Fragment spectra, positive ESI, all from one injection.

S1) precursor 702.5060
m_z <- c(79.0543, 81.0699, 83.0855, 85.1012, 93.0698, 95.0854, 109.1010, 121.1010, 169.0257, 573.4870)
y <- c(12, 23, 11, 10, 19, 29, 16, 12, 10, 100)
annotation <- c("C6H7+", "C6H9+", "C6H11+", "C6H13+", "C7H9+", "C7H11+", "C8H13+", "C9H13+", "C4H10O5P+", "C37H65O4+")
Annotation?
Ion formula C38H73NO8P+; adduct and structure open. (p = 0.99). Retention 7.5 min.

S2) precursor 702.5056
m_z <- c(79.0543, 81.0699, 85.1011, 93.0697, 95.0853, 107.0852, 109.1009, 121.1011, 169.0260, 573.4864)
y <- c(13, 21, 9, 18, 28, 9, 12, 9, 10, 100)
annotation <- c("C6H7+", "C6H9+", "C6H13+", "C7H9+", "C7H11+", "C8H11+", "C8H13+", "C9H13+", "C4H10O5P+", "C37H65O4+")
Which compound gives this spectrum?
Ion formula C38H73NO8P+; adduct and structure open. (p = 0.99). Retention 7.5 min.

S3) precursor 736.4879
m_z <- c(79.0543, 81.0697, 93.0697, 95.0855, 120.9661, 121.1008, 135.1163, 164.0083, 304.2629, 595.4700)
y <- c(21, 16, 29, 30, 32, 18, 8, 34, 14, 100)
annotation <- c("C6H7+", "C6H9+", "C7H9+", "C7H11+", NA, "C9H13+", "C10H15+", "C2H8NNaO4P+", "C20H34NO+", NA)
What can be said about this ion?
C39H72NNaO8P+; most likely C39H72NO8P as [M+Na]+. No structure assigned. Likely class: Glycerophospholipids. (p = 0.91). Retention 7.7 min.

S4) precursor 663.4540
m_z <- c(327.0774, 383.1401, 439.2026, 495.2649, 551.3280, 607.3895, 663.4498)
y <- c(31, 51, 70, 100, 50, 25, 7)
annotation <- c("C18H16O4P+", "C22H24O4P+", "C26H32O4P+", "C30H40O4P+", "C34H48O4P+", "C38H56O4P+ (C4H8 lost)", "precursor")
What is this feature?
Ion formula C42H64O4P+; adduct and structure open. (p = 0.99). Retention 7.5 min.

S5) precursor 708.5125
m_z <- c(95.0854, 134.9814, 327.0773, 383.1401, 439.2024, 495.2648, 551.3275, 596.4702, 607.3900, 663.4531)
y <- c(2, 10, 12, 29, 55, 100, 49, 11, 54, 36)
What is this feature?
No annotation. Retention 7.5 min.

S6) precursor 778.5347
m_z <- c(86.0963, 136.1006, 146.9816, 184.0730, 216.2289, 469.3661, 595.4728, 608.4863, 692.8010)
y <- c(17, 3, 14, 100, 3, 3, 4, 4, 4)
annotation <- c("C5H12N+", NA, "C2H5NaO4P+", NA, NA, NA, "C39H63O4+", NA, NA)
Identity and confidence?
Ion formula C42H78NNaO8P+; adduct and structure open. Likely class: Glycerophospholipids. This ion alone may not settle the call. (p = 0.92). Retention 7.5 min.

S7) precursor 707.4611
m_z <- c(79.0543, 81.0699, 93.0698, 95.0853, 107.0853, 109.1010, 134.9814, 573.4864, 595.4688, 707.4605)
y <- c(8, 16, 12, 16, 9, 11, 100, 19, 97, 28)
annotation <- c("C6H7+", "C6H9+", "C7H9+", "C7H11+", "C8H11+", "C8H13+", "CH5NaO4P+", NA, NA, "precursor")
Best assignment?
C38H69NaO8P+; most likely C38H69O8P as [M+Na]+. No structure assigned. Likely class: Glycerophospholipids. (p = 0.93). Retention 7.7 min.
Candidates for C38H69O8P [M+Na]+, with the chance of each: 0.30 CCC=CCC=CCC=CCCCCCCCC(=O)OC(COC(=O)CCCCCCCCCCCCCCC)COP(=O)(O)OC | 0.04 CCC=CCC=CCC=CCCCCCCCC(=O)OCC(COP(=O)(O)OC)OC(=O)CCCCCCCCCCCCCCC (in silico) | 0.03 CCCCC=CCC=CCCCCCCCC(=O)OC(COC(=O)CCCCCCCC=CCCCCCCC)COP(=O)(O)OC | 0.63 other

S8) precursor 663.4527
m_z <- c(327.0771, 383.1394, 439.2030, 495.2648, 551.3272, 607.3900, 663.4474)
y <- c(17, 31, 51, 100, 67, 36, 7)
annotation <- c(NA, "C22H24O4P+", "C26H32O4P+", "C30H40O4P+", "C34H48O4P+", "C38H56O4P+ (C4H8 lost)", "precursor")
Identity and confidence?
[M+H]+, C42H63O4P, CC(C)(C)c1ccc(OP(=O)(Oc2ccc(C(C)(C)C)cc2C(C)(C)C)Oc2ccc(C(C)(C)C)cc2C(C)(C)C)c(C(C)(C)C)c1, Tris(2,4-di-tert-butylphenyl)phosphate [level 2]. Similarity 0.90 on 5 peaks. Retention 7.7 min.

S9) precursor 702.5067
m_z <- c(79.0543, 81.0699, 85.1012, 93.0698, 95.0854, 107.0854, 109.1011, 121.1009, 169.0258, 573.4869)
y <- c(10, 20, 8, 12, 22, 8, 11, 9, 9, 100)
annotation <- c("C6H7+", "C6H9+", "C6H13+", "C7H9+", "C7H11+", "C8H11+", "C8H13+", "C9H13+", "C4H10O5P+", "C37H65O4+")
What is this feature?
Ion formula C38H73NO8P+; adduct and structure open. (p = 0.99). Retention 7.7 min.

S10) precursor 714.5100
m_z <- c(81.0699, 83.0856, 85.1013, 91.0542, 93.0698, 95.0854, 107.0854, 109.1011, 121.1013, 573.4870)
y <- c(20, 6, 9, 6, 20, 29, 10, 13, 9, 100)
annotation <- c("C6H9+", "C6H11+", "C6H13+", "C7H7+", "C7H9+", "C7H11+", "C8H11+", "C8H13+", "C9H13+", "C37H65O4+")
Annotation?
Fragments are those of a phosphatidylethanolamine. Mass fits PE 34:3, C39H72NO8P, as [M+H]+. Only the total of carbons and double bonds is known. Retention 7.6 min.

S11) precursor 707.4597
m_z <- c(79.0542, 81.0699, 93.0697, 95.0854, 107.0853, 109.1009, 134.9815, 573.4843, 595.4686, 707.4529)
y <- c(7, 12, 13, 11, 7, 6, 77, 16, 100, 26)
annotation <- c("C6H7+", "C6H9+", "C7H9+", "C7H11+", "C8H11+", "C8H13+", "CH5NaO4P+", NA, NA, "precursor")
Identity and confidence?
C38H69NaO8P+; most likely C38H69O8P as [M+Na]+. No structure assigned. Likely class: Glycerophospholipids. (p = 0.93). Retention 7.5 min.
Candidates for C38H69O8P [M+Na]+, with the chance of each: 0.30 CCC=CCC=CCC=CCCCCCCCC(=O)OC(COC(=O)CCCCCCCCCCCCCCC)COP(=O)(O)OC | 0.04 CCC=CCC=CCC=CCCCCCCCC(=O)OCC(COP(=O)(O)OC)OC(=O)CCCCCCCCCCCCCCC (in silico) | 0.03 CCCCC=CCC=CCCCCCCCC(=O)OC(COC(=O)CCCCCCCC=CCCCCCCC)COP(=O)(O)OC | 0.63 other

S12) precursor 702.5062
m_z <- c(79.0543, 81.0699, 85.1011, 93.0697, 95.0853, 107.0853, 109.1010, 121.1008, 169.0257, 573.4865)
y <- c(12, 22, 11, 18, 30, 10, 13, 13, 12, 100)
annotation <- c("C6H7+", "C6H9+", "C6H13+", "C7H9+", "C7H11+", "C8H11+", "C8H13+", "C9H13+", "C4H10O5P+", "C37H65O4+")
Identity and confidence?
Ion formula C38H73NO8P+; adduct and structure open. (p = 0.99). Retention 7.6 min.

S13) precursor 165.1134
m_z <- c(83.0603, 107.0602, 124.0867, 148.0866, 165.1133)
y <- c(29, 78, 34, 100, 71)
annotation <- c("C4H7N2+ (C4H6N2 lost)", "C6H7N2+ (C2H6N2 lost)", "C6H10N3+ (C2H3N lost)", "C8H10N3+ (NH3 lost)", "precursor")
What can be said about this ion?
Ion formula C8H13N4+; adduct and structure open. (p = 1.00). Retention 7.8 min.

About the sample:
Species: Cucumis melo and Bacillus subtilis
MS platform: Q Exactive
Preparation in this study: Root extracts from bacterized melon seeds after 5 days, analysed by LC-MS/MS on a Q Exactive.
Sample: setting: root position: mitad; time: 5 days; genotype: pps knockout; material: seed root
Study: Bacterized roots 3
Tags: bacterial interactions
